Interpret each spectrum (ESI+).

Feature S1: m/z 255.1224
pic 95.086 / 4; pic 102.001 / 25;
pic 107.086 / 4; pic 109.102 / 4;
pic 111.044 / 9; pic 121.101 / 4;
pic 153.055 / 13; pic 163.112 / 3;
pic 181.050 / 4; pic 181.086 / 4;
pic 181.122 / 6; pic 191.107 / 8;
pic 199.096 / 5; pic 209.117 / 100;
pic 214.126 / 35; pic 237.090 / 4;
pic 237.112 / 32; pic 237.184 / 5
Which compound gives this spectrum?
Ion C13H19O5+, likely [M+H]+ of C13H18O5; structure open. RT 9.3 min.
Peaks:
  m/z 95.086 C7H11+
  m/z 111.044 C6H7O2+
  m/z 121.101 C9H13+
  m/z 153.055 C8H9O3+
  m/z 181.122 C11H17O2+ (loss of C2H2O3)
  m/z 191.107 C12H15O2+ (loss of CH2O2 + H2O)
  m/z 199.096 C10H15O4+ (loss of C3H4O)
  m/z 209.117 C12H17O3+ (loss of CH2O2)

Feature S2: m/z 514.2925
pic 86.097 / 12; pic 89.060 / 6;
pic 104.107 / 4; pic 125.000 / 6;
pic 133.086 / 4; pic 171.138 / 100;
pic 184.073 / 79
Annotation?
Lipid: LPC 18:5 (C26H44NO7P, [M+H]+). RT 9.2 min.
Peaks:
  m/z 86.097 C5H12N+
  m/z 125.000 C2H6O4P+
  m/z 171.138 C10H19O2+
  m/z 184.073 C5H15NO4P+

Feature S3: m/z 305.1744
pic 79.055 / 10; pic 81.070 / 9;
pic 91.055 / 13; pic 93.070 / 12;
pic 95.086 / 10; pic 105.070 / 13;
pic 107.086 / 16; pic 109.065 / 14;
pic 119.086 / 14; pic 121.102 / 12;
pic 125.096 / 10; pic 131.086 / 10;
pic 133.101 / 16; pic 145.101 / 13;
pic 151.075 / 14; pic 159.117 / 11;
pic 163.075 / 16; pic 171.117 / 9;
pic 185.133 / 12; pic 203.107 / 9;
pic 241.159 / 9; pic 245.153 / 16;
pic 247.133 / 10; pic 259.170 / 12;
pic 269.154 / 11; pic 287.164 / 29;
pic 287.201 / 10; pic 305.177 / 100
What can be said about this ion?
Ion formula C18H25O4+; adduct and structure open. RT 9.0 min.
Peaks:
  m/z 79.055 C6H7+
  m/z 81.070 C6H9+
  m/z 91.055 C7H7+
  m/z 93.070 C7H9+
  m/z 95.086 C7H11+
  m/z 105.070 C8H9+
  m/z 107.086 C8H11+
  m/z 109.065 C7H9O+
  m/z 119.086 C9H11+
  m/z 121.102 C9H13+
  m/z 125.096 C8H13O+
  m/z 131.086 C10H11+
  m/z 133.101 C10H13+
  m/z 145.101 C11H13+
  m/z 151.075 C9H11O2+
  m/z 159.117 C12H15+
  m/z 163.075 C10H11O2+
  m/z 171.117 C13H15+
  m/z 185.133 C14H17+
  m/z 203.107 C13H15O2+
  m/z 241.159 C17H21O+ (loss of CH2O2 + H2O)
  m/z 247.133 C15H19O3+ (loss of C3H6O)
  m/z 259.170 C17H23O2+ (loss of CH2O2)
  m/z 269.154 C18H21O2+ (loss of 2 H2O)
  m/z 287.164 C18H23O3+ (loss of H2O)
  m/z 305.177 precursor

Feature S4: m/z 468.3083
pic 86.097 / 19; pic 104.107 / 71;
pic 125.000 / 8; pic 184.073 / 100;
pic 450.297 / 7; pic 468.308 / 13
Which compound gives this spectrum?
Lipid: LPC 14:0 (C22H46NO7P, [M+H]+). RT 9.6 min.
Peaks:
  m/z 86.097 C5H12N+
  m/z 104.107 C5H14NO+
  m/z 125.000 C2H6O4P+
  m/z 184.073 C5H15NO4P+
  m/z 450.297 C22H45NO6P+ (loss of H2O)
  m/z 468.308 precursor

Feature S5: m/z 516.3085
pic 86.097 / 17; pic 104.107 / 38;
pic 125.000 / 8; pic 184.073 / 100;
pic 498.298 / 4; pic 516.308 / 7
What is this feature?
LPC 18:4, C26H46NO7P, [M+H]+; lysophosphatidylcholine by its class-specific fragments. RT 9.5 min.
Peaks:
  m/z 86.097 C5H12N+
  m/z 104.107 C5H14NO+
  m/z 125.000 C2H6O4P+
  m/z 184.073 C5H15NO4P+
  m/z 516.308 precursor

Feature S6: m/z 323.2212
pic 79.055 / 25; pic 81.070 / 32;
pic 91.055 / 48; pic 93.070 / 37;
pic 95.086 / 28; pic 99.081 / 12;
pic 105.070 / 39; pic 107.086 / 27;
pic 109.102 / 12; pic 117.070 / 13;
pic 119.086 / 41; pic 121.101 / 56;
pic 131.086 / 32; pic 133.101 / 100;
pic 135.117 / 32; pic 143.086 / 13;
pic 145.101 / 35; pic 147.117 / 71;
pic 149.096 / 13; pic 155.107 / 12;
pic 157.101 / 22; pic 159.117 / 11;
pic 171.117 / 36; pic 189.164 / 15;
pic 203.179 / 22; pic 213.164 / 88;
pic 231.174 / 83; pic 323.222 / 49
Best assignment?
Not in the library, but it fragments like Dihydrotestosterone (CC12CCC3C(CCC4CC(=O)CCC43C)C1CCC2O) offset by +31.9898 = +O2. 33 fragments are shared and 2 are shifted. Likely C19H30O4, observed as [M+H]+. The scaffold is a hypothesis. RT 9.2 min.
Peaks:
  m/z 79.055 C6H7+
  m/z 81.070 C6H9+
  m/z 91.055 C7H7+
  m/z 93.070 C7H9+
  m/z 95.086 C7H11+
  m/z 99.081 C6H11O+
  m/z 105.070 C8H9+
  m/z 107.086 C8H11+
  m/z 109.102 C8H13+
  m/z 117.070 C9H9+
  m/z 119.086 C9H11+
  m/z 121.101 C9H13+
  m/z 131.086 C10H11+
  m/z 133.101 C10H13+
  m/z 135.117 C10H15+
  m/z 143.086 C11H11+
  m/z 145.101 C11H13+
  m/z 147.117 C11H15+
  m/z 155.107 C9H15O2+
  m/z 157.101 C12H13+
  m/z 159.117 C12H15+
  m/z 171.117 C13H15+
  m/z 189.164 C14H21+
  m/z 203.179 C15H23+
  m/z 213.164 C16H21+
  m/z 323.222 precursor

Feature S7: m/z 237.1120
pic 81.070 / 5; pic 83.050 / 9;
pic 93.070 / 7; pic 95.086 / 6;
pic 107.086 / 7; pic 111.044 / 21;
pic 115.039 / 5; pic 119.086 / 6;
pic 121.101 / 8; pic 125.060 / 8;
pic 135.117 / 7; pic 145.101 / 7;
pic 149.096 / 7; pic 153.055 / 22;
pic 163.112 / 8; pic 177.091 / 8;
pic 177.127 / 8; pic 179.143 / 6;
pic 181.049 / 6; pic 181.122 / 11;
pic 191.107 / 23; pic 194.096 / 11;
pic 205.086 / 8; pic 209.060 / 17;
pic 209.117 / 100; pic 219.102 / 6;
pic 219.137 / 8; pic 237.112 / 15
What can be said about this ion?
Ion formula C13H17O4+; adduct and structure open. RT 9.0 min.
Peaks:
  m/z 81.070 C6H9+
  m/z 83.050 C5H7O+
  m/z 93.070 C7H9+
  m/z 95.086 C7H11+
  m/z 107.086 C8H11+
  m/z 111.044 C6H7O2+
  m/z 115.039 C5H7O3+
  m/z 119.086 C9H11+
  m/z 121.101 C9H13+
  m/z 125.060 C7H9O2+
  m/z 135.117 C10H15+
  m/z 145.101 C11H13+ (loss of C2H4O4)
  m/z 149.096 C10H13O+ (loss of C3H4O3)
  m/z 153.055 C8H9O3+ (loss of C5H8O)
  m/z 163.112 C11H15O+ (loss of C2H2O3)
  m/z 177.091 C11H13O2+ (loss of C2H4O2)
  m/z 181.049 C9H9O4+ (loss of C4H8)
  m/z 181.122 C11H17O2+ (loss of C2O2)
  m/z 191.107 C12H15O2+ (loss of CH2O2)
  m/z 205.086 C12H13O3+ (loss of CH4O)
  m/z 209.117 C12H17O3+ (loss of CO)
  m/z 219.102 C13H15O3+ (loss of H2O)
  m/z 237.112 precursor

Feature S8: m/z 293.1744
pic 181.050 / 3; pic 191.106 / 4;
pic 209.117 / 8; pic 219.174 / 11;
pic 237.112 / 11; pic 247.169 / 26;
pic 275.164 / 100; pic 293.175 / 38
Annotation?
Ion C17H25O4+, likely [M+H]+ of C17H24O4; structure open. RT 9.3 min.
Peaks:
  m/z 209.117 C12H17O3+ (loss of C5H8O)
  m/z 219.174 C15H23O+ (loss of C2H2O3)
  m/z 237.112 C13H17O4+ (loss of C4H8)
  m/z 247.169 C16H23O2+ (loss of CH2O2)
  m/z 275.164 C17H23O3+ (loss of H2O)
  m/z 293.175 precursor

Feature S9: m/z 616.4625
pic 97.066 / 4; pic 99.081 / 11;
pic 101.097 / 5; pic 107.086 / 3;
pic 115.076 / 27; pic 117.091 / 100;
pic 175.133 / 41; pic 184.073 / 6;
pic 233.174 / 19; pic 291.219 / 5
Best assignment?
[M+NH4]+ of C30H62O11: PPG (10), CC(O)COC(C)COC(C)COC(C)COC(C)COC(C)COC(C)COC(C)COC(C)COC(C)CO, or an isomer much like it. Class: Organooxygen compounds. RT 9.1 min.
Chance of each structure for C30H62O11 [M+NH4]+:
  0.48 PPG (10), CC(O)COC(C)COC(C)COC(C)COC(C)COC(C)COC(C)COC(C)COC(C)COC(C)CO
  0.10 CC(O)COC(C)COC(C)COC(C)COC(C)COCC(C)OCC(C)OCC(C)OCC(C)OCC(C)O
  0.42 other
Peaks:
  m/z 99.081 C6H11O+
  m/z 101.097 C6H13O+
  m/z 115.076 C6H11O2+
  m/z 117.091 C6H13O2+
  m/z 175.133 C9H19O3+

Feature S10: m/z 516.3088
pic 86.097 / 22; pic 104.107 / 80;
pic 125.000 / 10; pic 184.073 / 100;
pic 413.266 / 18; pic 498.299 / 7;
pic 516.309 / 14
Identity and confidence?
LPC 18:4, C26H46NO7P, [M+H]+; lysophosphatidylcholine by its class-specific fragments. Double-bond position and branching are not determined. RT 9.6 min.
Peaks:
  m/z 86.097 C5H12N+
  m/z 104.107 C5H14NO+
  m/z 125.000 C2H6O4P+
  m/z 184.073 C5H15NO4P+
  m/z 413.266 C19H42O7P+
  m/z 498.299 C26H45NO6P+ (loss of H2O)
  m/z 516.309 precursor

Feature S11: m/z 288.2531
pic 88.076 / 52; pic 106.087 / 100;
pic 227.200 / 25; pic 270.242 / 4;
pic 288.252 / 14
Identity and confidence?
[M+H]+ of C16H33NO3: Lauryl diethanolamide, CCCCCCCCCCCC(=O)N(CCO)CCO, or an isomer much like it. Class: Fatty Acyls. RT 9.6 min.
Chance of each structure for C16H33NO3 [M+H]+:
  0.16 Lauryl diethanolamide, CCCCCCCCCCCC(=O)N(CCO)CCO
  0.84 other
Peaks:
  m/z 88.076 C4H10NO+
  m/z 106.087 C4H12NO2+
  m/z 227.200 C14H27O2+ (loss of C2H7NO)
  m/z 288.252 precursor

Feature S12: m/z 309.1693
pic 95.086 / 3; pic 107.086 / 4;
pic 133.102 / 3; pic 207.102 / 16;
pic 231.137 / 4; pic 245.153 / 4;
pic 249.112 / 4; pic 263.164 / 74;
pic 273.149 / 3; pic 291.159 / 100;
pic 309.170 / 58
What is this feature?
Level 3: related to the [M+H]+ ion of a known compound, CC(C(=O)O)=C1CCC2(C)CCC(O)C(C)C2C1=O, with +C2H2O (+42.0106 Da). (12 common, 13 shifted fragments) Ion C17H25O5+, neutral C17H24O5. Treat the relationship as a lead only. RT 9.1 min.
Peaks:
  m/z 95.086 C7H11+
  m/z 107.086 C8H11+
  m/z 133.102 C10H13+
  m/z 245.153 C16H21O2+ (loss of CH2O2 + H2O)
  m/z 263.164 C16H23O3+ (loss of CH2O2)
  m/z 273.149 C17H21O3+ (loss of 2 H2O)
  m/z 291.159 C17H23O4+ (loss of H2O)
  m/z 309.170 precursor

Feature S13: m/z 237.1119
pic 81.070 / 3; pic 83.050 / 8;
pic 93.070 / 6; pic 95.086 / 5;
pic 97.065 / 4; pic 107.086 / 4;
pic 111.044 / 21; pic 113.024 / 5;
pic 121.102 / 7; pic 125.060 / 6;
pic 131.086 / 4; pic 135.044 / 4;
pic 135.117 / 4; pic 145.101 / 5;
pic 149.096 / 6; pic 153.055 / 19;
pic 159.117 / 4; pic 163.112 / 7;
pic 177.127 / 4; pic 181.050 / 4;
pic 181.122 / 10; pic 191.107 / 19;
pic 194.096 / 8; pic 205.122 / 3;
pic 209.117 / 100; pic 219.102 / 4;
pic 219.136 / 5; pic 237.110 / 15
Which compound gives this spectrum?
Ion formula C13H17O4+; adduct and structure open. RT 9.2 min.
Peaks:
  m/z 83.050 C5H7O+
  m/z 93.070 C7H9+
  m/z 95.086 C7H11+
  m/z 111.044 C6H7O2+
  m/z 113.024 C5H5O3+
  m/z 121.102 C9H13+
  m/z 125.060 C7H9O2+
  m/z 135.044 C8H7O2+
  m/z 145.101 C11H13+ (loss of C2H4O4)
  m/z 149.096 C10H13O+ (loss of C3H4O3)
  m/z 153.055 C8H9O3+ (loss of C5H8O)
  m/z 159.117 C12H15+ (loss of CH2O4)
  m/z 163.112 C11H15O+ (loss of C2H2O3)
  m/z 181.050 C9H9O4+ (loss of C4H8)
  m/z 181.122 C11H17O2+ (loss of C2O2)
  m/z 191.107 C12H15O2+ (loss of CH2O2)
  m/z 209.117 C12H17O3+ (loss of CO)

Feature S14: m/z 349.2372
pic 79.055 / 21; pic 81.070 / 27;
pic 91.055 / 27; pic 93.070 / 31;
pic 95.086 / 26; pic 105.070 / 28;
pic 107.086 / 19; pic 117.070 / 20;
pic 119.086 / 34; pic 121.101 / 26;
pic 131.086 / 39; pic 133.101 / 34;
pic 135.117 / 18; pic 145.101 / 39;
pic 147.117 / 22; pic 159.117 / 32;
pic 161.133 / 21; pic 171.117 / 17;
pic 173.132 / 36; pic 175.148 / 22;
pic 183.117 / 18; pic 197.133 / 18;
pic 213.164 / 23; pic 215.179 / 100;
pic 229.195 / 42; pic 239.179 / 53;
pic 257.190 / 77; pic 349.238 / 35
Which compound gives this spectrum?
Ion formula C21H33O4+; adduct and structure open. RT 9.6 min.
Peaks:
  m/z 79.055 C6H7+
  m/z 81.070 C6H9+
  m/z 91.055 C7H7+
  m/z 93.070 C7H9+
  m/z 95.086 C7H11+
  m/z 105.070 C8H9+
  m/z 107.086 C8H11+
  m/z 117.070 C9H9+
  m/z 119.086 C9H11+
  m/z 121.101 C9H13+
  m/z 131.086 C10H11+
  m/z 133.101 C10H13+
  m/z 135.117 C10H15+
  m/z 145.101 C11H13+
  m/z 147.117 C11H15+
  m/z 159.117 C12H15+
  m/z 161.133 C12H17+
  m/z 171.117 C13H15+
  m/z 173.132 C13H17+
  m/z 175.148 C13H19+
  m/z 183.117 C14H15+
  m/z 213.164 C16H21+
  m/z 215.179 C16H23+
  m/z 229.195 C17H25+
  m/z 239.179 C18H23+
  m/z 257.190 C18H25O+ (loss of C3H8O3)
  m/z 349.238 precursor

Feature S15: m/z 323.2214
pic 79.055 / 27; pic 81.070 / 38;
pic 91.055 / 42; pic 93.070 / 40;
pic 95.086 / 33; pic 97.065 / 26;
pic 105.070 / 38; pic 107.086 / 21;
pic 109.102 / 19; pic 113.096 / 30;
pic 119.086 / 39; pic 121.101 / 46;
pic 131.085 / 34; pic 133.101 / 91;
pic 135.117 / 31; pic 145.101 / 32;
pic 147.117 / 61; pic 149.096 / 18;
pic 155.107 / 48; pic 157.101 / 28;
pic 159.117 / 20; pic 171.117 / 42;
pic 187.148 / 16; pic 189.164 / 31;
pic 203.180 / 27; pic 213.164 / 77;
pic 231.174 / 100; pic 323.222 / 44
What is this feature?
Ion formula C19H31O4+; adduct and structure open. RT 9.3 min.
Peaks:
  m/z 79.055 C6H7+
  m/z 81.070 C6H9+
  m/z 91.055 C7H7+
  m/z 93.070 C7H9+
  m/z 95.086 C7H11+
  m/z 97.065 C6H9O+
  m/z 105.070 C8H9+
  m/z 107.086 C8H11+
  m/z 109.102 C8H13+
  m/z 113.096 C7H13O+
  m/z 119.086 C9H11+
  m/z 121.101 C9H13+
  m/z 131.085 C10H11+
  m/z 133.101 C10H13+
  m/z 135.117 C10H15+
  m/z 145.101 C11H13+
  m/z 147.117 C11H15+
  m/z 149.096 C10H13O+
  m/z 155.107 C9H15O2+
  m/z 157.101 C12H13+
  m/z 159.117 C12H15+
  m/z 171.117 C13H15+
  m/z 187.148 C14H19+
  m/z 189.164 C14H21+
  m/z 203.180 C15H23+
  m/z 213.164 C16H21+
  m/z 231.174 C16H23O+ (loss of C3H8O3)
  m/z 323.222 precursor

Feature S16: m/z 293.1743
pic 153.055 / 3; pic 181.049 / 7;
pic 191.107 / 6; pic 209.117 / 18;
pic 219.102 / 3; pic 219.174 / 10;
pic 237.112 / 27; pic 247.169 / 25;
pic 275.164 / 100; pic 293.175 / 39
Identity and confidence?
Ion C17H25O4+, likely [M+H]+ of C17H24O4; structure open. RT 9.2 min.
Peaks:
  m/z 181.049 C9H9O4+
  m/z 191.107 C12H15O2+
  m/z 209.117 C12H17O3+ (loss of C5H8O)
  m/z 219.174 C15H23O+ (loss of C2H2O3)
  m/z 237.112 C13H17O4+ (loss of C4H8)
  m/z 247.169 C16H23O2+ (loss of CH2O2)
  m/z 275.164 C17H23O3+ (loss of H2O)
  m/z 293.175 precursor

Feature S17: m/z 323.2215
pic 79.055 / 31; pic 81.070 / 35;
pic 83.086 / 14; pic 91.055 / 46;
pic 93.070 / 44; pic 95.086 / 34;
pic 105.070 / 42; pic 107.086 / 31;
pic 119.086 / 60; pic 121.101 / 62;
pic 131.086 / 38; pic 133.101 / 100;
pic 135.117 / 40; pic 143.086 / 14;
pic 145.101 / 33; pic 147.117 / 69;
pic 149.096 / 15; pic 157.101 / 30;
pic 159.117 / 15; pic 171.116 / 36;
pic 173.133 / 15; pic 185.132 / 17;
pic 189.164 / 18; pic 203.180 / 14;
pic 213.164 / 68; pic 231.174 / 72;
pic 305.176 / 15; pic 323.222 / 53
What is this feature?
Ion formula C19H31O4+; adduct and structure open. RT 9.0 min.
Peaks:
  m/z 79.055 C6H7+
  m/z 81.070 C6H9+
  m/z 83.086 C6H11+
  m/z 91.055 C7H7+
  m/z 93.070 C7H9+
  m/z 95.086 C7H11+
  m/z 105.070 C8H9+
  m/z 107.086 C8H11+
  m/z 119.086 C9H11+
  m/z 121.101 C9H13+
  m/z 131.086 C10H11+
  m/z 133.101 C10H13+
  m/z 135.117 C10H15+
  m/z 143.086 C11H11+
  m/z 145.101 C11H13+
  m/z 147.117 C11H15+
  m/z 149.096 C10H13O+
  m/z 157.101 C12H13+
  m/z 159.117 C12H15+
  m/z 171.116 C13H15+
  m/z 173.133 C13H17+
  m/z 189.164 C14H21+
  m/z 203.180 C15H23+
  m/z 213.164 C16H21+
  m/z 231.174 C16H23O+ (loss of C3H8O3)
  m/z 323.222 precursor

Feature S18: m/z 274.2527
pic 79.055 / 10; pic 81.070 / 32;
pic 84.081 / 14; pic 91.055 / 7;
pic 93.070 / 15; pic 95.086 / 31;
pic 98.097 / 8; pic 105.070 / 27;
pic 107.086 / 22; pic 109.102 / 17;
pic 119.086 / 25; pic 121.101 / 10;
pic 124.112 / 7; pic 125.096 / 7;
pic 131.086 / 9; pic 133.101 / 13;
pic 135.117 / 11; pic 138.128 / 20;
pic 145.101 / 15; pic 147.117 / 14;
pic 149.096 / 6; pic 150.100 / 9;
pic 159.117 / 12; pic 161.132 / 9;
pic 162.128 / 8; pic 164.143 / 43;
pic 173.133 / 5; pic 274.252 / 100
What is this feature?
Not annotated. RT 9.5 min.

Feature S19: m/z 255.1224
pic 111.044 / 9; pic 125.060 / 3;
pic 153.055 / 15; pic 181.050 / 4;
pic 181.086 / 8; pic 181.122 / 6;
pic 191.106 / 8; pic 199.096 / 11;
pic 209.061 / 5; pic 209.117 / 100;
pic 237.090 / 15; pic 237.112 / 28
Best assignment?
Ion formula C13H19O5+; adduct and structure open. RT 9.1 min.
Peaks:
  m/z 111.044 C6H7O2+
  m/z 153.055 C8H9O3+
  m/z 181.086 C10H13O3+ (loss of C3H6O2)
  m/z 181.122 C11H17O2+ (loss of C2H2O3)
  m/z 191.106 C12H15O2+ (loss of CH2O2 + H2O)
  m/z 199.096 C10H15O4+ (loss of C3H4O)
  m/z 209.117 C12H17O3+ (loss of CH2O2)
  m/z 237.112 C13H17O4+ (loss of H2O)

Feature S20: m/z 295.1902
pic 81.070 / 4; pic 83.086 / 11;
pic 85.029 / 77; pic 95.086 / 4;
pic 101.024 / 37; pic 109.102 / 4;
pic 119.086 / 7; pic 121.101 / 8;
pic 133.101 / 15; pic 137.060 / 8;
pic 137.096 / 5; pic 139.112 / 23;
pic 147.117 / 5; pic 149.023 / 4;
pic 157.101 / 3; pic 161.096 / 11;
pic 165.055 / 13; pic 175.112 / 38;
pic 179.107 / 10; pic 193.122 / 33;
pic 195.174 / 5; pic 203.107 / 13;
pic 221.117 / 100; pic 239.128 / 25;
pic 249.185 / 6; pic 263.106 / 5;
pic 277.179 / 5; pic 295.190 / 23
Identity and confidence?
Ion C17H27O4+, likely [M+H]+ of C17H26O4; structure open. RT 9.5 min.
Peaks:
  m/z 81.070 C6H9+
  m/z 83.086 C6H11+
  m/z 85.029 C4H5O2+
  m/z 95.086 C7H11+
  m/z 101.024 C4H5O3+
  m/z 119.086 C9H11+
  m/z 121.101 C9H13+
  m/z 133.101 C10H13+
  m/z 137.060 C8H9O2+
  m/z 137.096 C9H13O+
  m/z 139.112 C9H15O+
  m/z 147.117 C11H15+
  m/z 149.023 C8H5O3+
  m/z 161.096 C11H13O+
  m/z 165.055 C9H9O3+
  m/z 175.112 C12H15O+
  m/z 179.107 C11H15O2+
  m/z 193.122 C12H17O2+
  m/z 195.174 C13H23O+
  m/z 221.117 C13H17O3+ (loss of C4H10O)
  m/z 239.128 C13H19O4+ (loss of C4H8)
  m/z 249.185 C16H25O2+ (loss of CH2O2)
  m/z 295.190 precursor

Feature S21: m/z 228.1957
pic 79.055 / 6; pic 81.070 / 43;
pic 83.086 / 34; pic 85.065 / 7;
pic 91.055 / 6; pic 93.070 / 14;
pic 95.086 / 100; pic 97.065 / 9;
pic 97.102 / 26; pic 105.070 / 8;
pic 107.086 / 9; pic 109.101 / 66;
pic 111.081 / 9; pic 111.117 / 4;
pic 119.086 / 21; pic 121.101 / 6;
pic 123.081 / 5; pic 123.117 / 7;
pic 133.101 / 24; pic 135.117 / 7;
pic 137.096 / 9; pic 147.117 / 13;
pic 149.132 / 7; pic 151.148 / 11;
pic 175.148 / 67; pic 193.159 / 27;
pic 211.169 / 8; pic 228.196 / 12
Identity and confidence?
Ion formula C13H26NO2+; adduct and structure open. Class: Fatty Acyls. RT 9.2 min.
Peaks:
  m/z 79.055 C6H7+
  m/z 81.070 C6H9+
  m/z 83.086 C6H11+
  m/z 85.065 C5H9O+
  m/z 91.055 C7H7+
  m/z 93.070 C7H9+
  m/z 95.086 C7H11+
  m/z 97.065 C6H9O+
  m/z 97.102 C7H13+
  m/z 105.070 C8H9+
  m/z 107.086 C8H11+
  m/z 109.101 C8H13+
  m/z 111.081 C7H11O+
  m/z 119.086 C9H11+
  m/z 121.101 C9H13+
  m/z 123.081 C8H11O+
  m/z 123.117 C9H15+
  m/z 133.101 C10H13+ (loss of C3H13NO2)
  m/z 135.117 C10H15+ (loss of C3H11NO2)
  m/z 147.117 C11H15+ (loss of C2H11NO2)
  m/z 149.132 C11H17+ (loss of C2H9NO2)
  m/z 151.148 C11H19+ (loss of C2H7NO2)
  m/z 175.148 C13H19+ (loss of 2 H2O + NH3)
  m/z 193.159 C13H21O+ (loss of H2O + NH3)
  m/z 211.169 C13H23O2+ (loss of NH3)
  m/z 228.196 precursor

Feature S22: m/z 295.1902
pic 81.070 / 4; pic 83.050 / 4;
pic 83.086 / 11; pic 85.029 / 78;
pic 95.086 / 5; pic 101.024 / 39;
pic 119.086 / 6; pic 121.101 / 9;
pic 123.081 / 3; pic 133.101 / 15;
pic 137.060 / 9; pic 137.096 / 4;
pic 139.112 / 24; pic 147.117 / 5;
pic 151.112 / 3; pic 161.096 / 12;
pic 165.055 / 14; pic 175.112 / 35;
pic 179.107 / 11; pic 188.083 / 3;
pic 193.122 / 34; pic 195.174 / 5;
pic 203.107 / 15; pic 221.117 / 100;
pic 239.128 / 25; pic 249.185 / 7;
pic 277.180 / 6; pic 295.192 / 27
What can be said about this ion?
Ion C17H27O4+, likely [M+H]+ of C17H26O4; structure open. RT 9.6 min.
Peaks:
  m/z 83.086 C6H11+
  m/z 85.029 C4H5O2+
  m/z 95.086 C7H11+
  m/z 101.024 C4H5O3+
  m/z 119.086 C9H11+
  m/z 121.101 C9H13+
  m/z 133.101 C10H13+
  m/z 137.060 C8H9O2+
  m/z 137.096 C9H13O+
  m/z 139.112 C9H15O+
  m/z 147.117 C11H15+
  m/z 161.096 C11H13O+
  m/z 165.055 C9H9O3+
  m/z 175.112 C12H15O+
  m/z 179.107 C11H15O2+
  m/z 193.122 C12H17O2+
  m/z 195.174 C13H23O+
  m/z 221.117 C13H17O3+ (loss of C4H10O)
  m/z 239.128 C13H19O4+ (loss of C4H8)
  m/z 249.185 C16H25O2+ (loss of CH2O2)
  m/z 277.180 C17H25O3+ (loss of H2O)
  m/z 295.192 precursor

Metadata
Source given for the study: environmental samples
Instrument: Q Exactive
Preparation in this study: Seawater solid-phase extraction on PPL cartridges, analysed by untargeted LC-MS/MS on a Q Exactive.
Extract: PPL solid-phase extraction
Material: coastal sea water DOM
Study: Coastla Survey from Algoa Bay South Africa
